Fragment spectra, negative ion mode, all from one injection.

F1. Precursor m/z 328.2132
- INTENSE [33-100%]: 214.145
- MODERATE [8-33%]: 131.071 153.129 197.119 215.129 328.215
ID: Tentative composition C17H30NO5-. Estimated probability 0.90. Energy setting: 27.5.
Peaks:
- 328.215 precursor
- 215.129 C11H19O4-
- 214.145 C11H20NO3-
- 197.119 C11H17O3-
- 153.129 C10H17O-
- 131.071 C6H11O3-
Chance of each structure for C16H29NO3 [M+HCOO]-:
- 2-cyclopentyloxy-N-[(1-hydroxycyclohexyl)methyl]butanamide, CCC(OC1CCCC1)C(=O)NCC1(O)CCCCC1: 11%
- not listed: 89%

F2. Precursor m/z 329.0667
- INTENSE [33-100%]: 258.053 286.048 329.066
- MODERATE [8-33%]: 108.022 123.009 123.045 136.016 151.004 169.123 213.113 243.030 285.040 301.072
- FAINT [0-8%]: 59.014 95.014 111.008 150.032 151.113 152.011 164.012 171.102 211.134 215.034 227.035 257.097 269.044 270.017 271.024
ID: C17H13O7-; most likely C17H14O7 as [M-H]-. No structure assigned. Estimated probability 1.00. Energy setting: 27.5.
Peaks:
- 329.066 precursor
- 301.072 C16H13O6- loss of CO
- 286.048 C15H10O6-•
- 285.040 C15H9O6- loss of C2H4O
- 258.053 C14H10O5-•
- 243.030 C13H7O5- loss of C4H6O2
- 227.035 C13H7O4-
- 215.034 C12H7O4-
- 152.011 C7H4O4-•
- 150.032 C8H6O3-•
- 136.016 C7H4O3-•
- 123.045 C7H7O2-
- 111.008 C5H3O3-
- 108.022 C6H4O2-•
- 95.014 C5H3O2-
- 59.014 C2H3O2-

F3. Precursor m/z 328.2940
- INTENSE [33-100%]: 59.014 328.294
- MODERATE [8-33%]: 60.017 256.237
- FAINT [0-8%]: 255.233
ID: No confident match or formula. Energy setting: 27.5.

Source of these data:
Study organism: Coptis chinensis
Acquired on: Q Exactive
Title: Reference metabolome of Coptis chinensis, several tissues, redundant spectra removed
